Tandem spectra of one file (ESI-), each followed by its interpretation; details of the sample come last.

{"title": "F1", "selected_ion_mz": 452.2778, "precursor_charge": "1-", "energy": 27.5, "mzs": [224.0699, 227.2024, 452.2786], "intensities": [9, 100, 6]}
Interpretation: The ion is C21H43NO7P-. Likely class: Glycerophospholipids. It comes off at 140 s.
Annotated peaks: 452.2786 precursor; 227.2024 C14H27O2-; 224.0699 C7H15NO5P-

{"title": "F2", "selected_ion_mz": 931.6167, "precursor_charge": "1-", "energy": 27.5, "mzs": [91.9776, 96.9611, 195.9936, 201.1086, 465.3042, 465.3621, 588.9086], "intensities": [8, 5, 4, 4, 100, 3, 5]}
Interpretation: The ion is C54H91O8S2-. Likely class: Steroids and steroid derivatives. Another ion of the same compound would help confirm this. It comes off at 302 s.
Annotated peaks: 96.9611 HO4S-

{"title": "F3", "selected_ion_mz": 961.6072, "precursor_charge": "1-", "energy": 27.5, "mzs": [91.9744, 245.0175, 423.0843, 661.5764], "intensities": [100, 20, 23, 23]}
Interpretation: The ion is C57H85O12-. Likely class: Benzene and substituted derivatives. Another ion of the same compound would help confirm this. It comes off at 320 s.
Annotated peaks: 245.0175 C5H9O11-

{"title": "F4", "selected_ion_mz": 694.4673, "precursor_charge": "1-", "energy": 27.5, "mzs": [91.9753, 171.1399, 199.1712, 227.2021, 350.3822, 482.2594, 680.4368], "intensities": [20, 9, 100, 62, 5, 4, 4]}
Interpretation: Ion C35H69NO10P-, likely [M+HCOO]- of C34H68NO8P; structure open. Likely class: Glycerophospholipids. It comes off at 352 s.
Annotated peaks: 350.3822 C24H48N-; 227.2021 C14H27O2-; 199.1712 C12H23O2-; 171.1399 C10H19O2-

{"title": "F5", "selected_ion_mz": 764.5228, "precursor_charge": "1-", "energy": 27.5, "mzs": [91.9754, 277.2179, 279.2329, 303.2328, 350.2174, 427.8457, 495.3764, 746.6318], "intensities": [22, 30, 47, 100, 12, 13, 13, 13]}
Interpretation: Ion C43H75NO8P-, likely [M-H]- of C43H76NO8P; structure open. It comes off at 433 s.
Annotated peaks: 303.2328 C20H31O2-; 279.2329 C18H31O2-; 277.2179 C18H29O2-
Possible structures for C43H76NO8P [M-H]- (probability): CCC=CCC=CCC=CCCCCCCCC(=O)OCC(COP(=O)(O)OCCN(C)C)OC(=O)CCCCCCCC=CCC=CCCCCC: 0.30; not listed: 0.70

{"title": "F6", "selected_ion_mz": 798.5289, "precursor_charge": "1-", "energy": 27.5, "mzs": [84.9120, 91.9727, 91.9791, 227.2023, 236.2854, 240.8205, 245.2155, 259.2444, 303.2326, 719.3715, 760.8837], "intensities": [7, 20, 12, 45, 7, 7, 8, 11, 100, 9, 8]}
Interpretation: Lipid PC 34:4 (C42H76NO8P, [M+HCOO]-); chains and positions are not fixed. It comes off at 450 s.
Annotated peaks: 303.2326 C20H31O2-; 259.2444 C19H31-; 227.2023 C14H27O2-

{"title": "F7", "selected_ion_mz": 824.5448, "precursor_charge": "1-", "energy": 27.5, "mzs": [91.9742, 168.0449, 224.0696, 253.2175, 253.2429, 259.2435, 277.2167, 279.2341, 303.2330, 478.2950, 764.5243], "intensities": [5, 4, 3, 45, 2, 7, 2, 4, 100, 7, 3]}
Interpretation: Ion C45H79NO10P-, likely [M+HCOO]- of C44H78NO8P; structure open. Likely class: Glycerophospholipids. It comes off at 458 s.
Annotated peaks: 478.2950 C23H45NO7P-; 303.2330 C20H31O2-; 279.2341 C18H31O2-; 259.2435 C19H31-; 253.2175 C16H29O2-

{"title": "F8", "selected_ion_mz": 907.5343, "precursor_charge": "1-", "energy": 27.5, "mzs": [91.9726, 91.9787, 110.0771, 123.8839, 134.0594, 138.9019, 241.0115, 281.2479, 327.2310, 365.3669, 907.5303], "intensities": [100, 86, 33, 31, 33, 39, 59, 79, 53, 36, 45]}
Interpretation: [M-H]- of PI 18:1_22:6, C49H81O13P (rule-based lipid annotation). It comes off at 458 s.
Annotated peaks: 907.5303 precursor; 327.2310 C15H36O5P-; 281.2479 C18H33O2-; 241.0115 C6H10O8P-

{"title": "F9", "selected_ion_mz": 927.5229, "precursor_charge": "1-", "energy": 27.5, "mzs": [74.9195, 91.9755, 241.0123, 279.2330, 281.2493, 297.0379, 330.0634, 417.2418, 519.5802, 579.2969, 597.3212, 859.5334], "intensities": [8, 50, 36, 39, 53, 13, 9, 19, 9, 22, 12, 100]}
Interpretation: Lipid PI 36:3 (C45H81O13P, [M-H+HCOONa]-); chains and positions are not fixed. Another ion of the same compound would help confirm this. It comes off at 494 s.
Annotated peaks: 281.2493 C18H33O2-

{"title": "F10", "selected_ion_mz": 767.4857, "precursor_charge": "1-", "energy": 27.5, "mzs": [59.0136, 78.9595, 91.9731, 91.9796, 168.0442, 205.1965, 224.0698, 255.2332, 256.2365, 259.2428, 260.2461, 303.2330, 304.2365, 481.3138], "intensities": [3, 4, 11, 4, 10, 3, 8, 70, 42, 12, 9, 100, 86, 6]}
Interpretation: The ion is C42H72O10P-. It comes off at 537 s.
Annotated peaks: 481.3138 C27H46O5P-; 303.2330 C20H31O2-; 259.2428 C19H31-; 255.2332 C16H31O2-

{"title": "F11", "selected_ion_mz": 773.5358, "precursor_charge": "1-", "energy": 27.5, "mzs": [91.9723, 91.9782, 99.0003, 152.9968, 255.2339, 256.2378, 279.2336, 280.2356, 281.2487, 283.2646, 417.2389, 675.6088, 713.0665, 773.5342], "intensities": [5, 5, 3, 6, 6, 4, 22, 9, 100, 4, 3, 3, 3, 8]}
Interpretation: [M-H]- of PG 18:1_18:1, C42H79O10P (rule-based lipid annotation). Double-bond positions are not determined. It comes off at 551 s.
Annotated peaks: 773.5342 precursor; 281.2487 C18H33O2-; 279.2336 C18H31O2-; 255.2339 C16H31O2-; 152.9968 C3H6O5P-

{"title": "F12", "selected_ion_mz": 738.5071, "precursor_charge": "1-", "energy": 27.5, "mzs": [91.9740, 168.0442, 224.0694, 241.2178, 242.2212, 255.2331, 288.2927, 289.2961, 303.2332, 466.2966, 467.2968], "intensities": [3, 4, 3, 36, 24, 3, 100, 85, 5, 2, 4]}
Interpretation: Ion C41H73NO8P-, likely [M-H]- of C41H74NO8P; structure open. It comes off at 571 s.
Annotated peaks: 303.2332 C20H31O2-; 288.2927 C17H38NO2-; 241.2178 C15H29O2-; 168.0442 C4H11NO4P-

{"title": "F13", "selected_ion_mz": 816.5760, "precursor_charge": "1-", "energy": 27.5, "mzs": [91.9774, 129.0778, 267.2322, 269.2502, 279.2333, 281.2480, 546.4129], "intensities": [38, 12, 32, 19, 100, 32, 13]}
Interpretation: The ion is C44H83NO10P-. Likely class: Glycerophospholipids. It comes off at 576 s.
Annotated peaks: 281.2480 C18H33O2-; 279.2333 C18H31O2-; 269.2502 C17H33O2-; 267.2322 C17H31O2-

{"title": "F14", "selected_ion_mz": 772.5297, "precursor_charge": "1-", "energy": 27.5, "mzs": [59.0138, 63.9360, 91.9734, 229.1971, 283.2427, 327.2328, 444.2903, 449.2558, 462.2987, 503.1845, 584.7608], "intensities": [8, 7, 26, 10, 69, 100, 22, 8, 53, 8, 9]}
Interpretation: The ion is C45H75NO7P-. Likely class: Glycerophospholipids. It comes off at 589 s.
Annotated peaks: 462.2987 C23H45NO6P-; 444.2903 C23H43NO5P-; 283.2427 C21H31-; 229.1971 C17H25-; 59.0138 C2H3O2-

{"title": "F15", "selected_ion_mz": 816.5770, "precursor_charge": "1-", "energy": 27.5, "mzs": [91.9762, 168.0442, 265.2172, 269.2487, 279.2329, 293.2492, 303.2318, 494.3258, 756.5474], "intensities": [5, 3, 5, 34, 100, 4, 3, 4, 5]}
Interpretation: Best ion formula, uncertain: C44H83NO10P-. It comes off at 620 s.
Annotated peaks: 494.3258 C24H49NO7P-; 293.2492 C19H33O2-; 279.2329 C18H31O2-; 269.2487 C17H33O2-; 265.2172 C17H29O2-

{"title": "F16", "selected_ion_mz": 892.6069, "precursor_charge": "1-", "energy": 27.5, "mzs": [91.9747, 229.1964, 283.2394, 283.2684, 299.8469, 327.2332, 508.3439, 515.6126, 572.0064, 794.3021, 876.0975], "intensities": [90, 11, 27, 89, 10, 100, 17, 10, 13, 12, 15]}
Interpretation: Lipid PC 40:6 (C48H84NO8P, [M+CH3COO]-); chains and positions are not fixed. It comes off at 621 s.
Annotated peaks: 229.1964 C17H25-

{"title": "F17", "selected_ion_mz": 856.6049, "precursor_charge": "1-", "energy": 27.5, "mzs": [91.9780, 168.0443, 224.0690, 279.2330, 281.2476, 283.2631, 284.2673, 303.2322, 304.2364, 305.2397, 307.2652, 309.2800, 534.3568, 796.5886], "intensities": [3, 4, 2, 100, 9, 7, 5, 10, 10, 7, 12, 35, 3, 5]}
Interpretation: phosphatidylcholine; PC 18:2_20:1; C46H86NO8P; [M+HCOO]-. It comes off at 673 s.
Annotated peaks: 796.5886 C45H83NO8P- (C2H4O2 lost); 309.2800 C20H37O2-; 307.2652 C20H35O2-; 303.2322 C20H31O2-; 283.2631 C18H35O2-; 281.2476 C18H33O2-; 279.2330 C18H31O2-

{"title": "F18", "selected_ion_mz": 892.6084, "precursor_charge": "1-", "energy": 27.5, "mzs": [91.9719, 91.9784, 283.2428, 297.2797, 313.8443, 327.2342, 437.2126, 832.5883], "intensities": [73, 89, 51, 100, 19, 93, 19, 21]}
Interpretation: Lipid: PC 19:0_22:6 (C49H86NO8P, [M+HCOO]-). It comes off at 690 s.
Annotated peaks: 832.5883 C48H83NO8P- (C2H4O2 lost); 327.2342 C22H31O2-; 297.2797 C19H37O2-; 283.2428 C21H31-

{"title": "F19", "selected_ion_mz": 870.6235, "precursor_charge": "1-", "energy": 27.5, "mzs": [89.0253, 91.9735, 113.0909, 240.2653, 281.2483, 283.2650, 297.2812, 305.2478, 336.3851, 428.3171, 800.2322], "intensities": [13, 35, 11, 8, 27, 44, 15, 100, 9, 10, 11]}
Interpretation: The ion is C48H89NO10P-. It comes off at 746 s.
Annotated peaks: 305.2478 C20H33O2-; 297.2812 C19H37O2-; 283.2650 C18H35O2-; 281.2483 C18H33O2-; 89.0253 C3H5O3-

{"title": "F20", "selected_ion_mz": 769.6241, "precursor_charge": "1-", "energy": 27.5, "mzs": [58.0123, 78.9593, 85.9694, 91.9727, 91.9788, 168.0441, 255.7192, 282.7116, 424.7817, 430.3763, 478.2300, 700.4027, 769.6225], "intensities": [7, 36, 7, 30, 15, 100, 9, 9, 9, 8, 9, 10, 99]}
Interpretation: The ion is C44H86N2O6P-. Another ion of the same compound would help confirm this. It comes off at 797 s.
Annotated peaks: 769.6225 precursor; 168.0441 C4H11NO4P-; 78.9593 O3P-

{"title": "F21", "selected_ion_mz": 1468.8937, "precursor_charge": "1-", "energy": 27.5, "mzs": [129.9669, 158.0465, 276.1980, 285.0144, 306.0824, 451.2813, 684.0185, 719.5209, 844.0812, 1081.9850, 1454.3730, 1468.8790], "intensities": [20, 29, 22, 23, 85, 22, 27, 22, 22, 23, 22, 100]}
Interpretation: No annotation. It comes off at 806 s.

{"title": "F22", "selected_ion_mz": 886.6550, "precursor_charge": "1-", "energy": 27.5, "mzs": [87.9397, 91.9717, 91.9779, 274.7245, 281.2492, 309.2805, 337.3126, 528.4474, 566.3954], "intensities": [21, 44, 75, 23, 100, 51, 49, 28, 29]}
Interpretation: The ion is C49H93NO10P-. Likely class: Glycerophospholipids. It comes off at 903 s.
Annotated peaks: 337.3126 C22H41O2-; 309.2805 C20H37O2-; 281.2492 C18H33O2-

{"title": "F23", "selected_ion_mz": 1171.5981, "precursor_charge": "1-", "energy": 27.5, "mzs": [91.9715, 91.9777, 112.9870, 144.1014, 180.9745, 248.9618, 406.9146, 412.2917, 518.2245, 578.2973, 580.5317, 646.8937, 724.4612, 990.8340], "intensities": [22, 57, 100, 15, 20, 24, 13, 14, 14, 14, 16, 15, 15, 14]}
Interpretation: Not annotated. It comes off at 915 s.

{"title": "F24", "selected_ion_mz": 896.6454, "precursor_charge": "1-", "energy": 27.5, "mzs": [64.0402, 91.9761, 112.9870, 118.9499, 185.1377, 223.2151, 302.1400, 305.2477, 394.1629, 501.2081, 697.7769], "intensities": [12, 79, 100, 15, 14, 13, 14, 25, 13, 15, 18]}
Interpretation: Lipid HexCer 40:1;O2 (C46H89NO8, [M+CF3COO]-); chains and positions are not fixed. Another ion of the same compound would help confirm this. It comes off at 931 s.
Annotated peaks: 112.9870 C2F3O2-; 64.0402 CH6NO2-

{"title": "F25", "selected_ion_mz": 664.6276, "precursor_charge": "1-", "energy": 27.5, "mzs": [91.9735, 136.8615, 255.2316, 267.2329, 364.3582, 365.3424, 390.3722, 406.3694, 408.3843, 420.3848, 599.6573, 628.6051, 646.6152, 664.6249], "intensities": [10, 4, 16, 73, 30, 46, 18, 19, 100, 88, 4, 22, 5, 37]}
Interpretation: The ion is C42H82NO4-. Likely class: Sphingolipids. It comes off at 945 s.
Annotated peaks: 664.6249 precursor; 646.6152 C42H80NO3- (H2O lost); 628.6051 C42H78NO2- (2 H2O lost); 420.3848 C27H50NO2-; 408.3843 C26H50NO2-; 406.3694 C26H48NO2-; 365.3424 C24H45O2-; 364.3582 C24H46NO-; 267.2329 C17H31O2-

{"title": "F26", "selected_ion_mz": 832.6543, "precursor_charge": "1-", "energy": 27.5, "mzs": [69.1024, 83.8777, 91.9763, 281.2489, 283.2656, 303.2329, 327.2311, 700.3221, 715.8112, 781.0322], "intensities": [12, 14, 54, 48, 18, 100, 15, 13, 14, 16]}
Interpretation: Unknown. It comes off at 977 s.

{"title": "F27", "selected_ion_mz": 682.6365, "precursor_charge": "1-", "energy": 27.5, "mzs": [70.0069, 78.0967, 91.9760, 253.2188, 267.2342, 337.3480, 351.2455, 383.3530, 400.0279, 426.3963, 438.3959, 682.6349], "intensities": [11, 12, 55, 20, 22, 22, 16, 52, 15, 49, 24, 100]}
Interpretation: The ion is C42H84NO5-. It comes off at 1010 s.
Annotated peaks: 682.6349 precursor; 438.3959 C27H52NO3-; 426.3963 C26H52NO3-; 383.3530 C24H47O3-; 337.3480 C23H45O-; 267.2342 C17H31O2-; 253.2188 C16H29O2-

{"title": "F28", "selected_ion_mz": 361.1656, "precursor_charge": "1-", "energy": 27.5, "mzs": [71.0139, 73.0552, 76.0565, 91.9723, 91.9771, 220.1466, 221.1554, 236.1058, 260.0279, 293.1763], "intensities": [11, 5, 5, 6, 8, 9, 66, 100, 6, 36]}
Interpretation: Formula C20H26O6 ([M-H]-), rings plus double bonds: 8. No structure assigned. It comes off at 1054 s.
Annotated peaks: 236.1058 C13H16O4-•; 221.1554 C14H21O2- (C6H4O4 lost); 71.0139 C3H3O2-

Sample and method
MS platform: Thermo Q Exactive Orbitrap
Sample: run type: pooled QC; chromatography: Reversed phase; Thermo Acclaim C30 (150 x 2.1mm,3um); material: Blood (plasma)
Title: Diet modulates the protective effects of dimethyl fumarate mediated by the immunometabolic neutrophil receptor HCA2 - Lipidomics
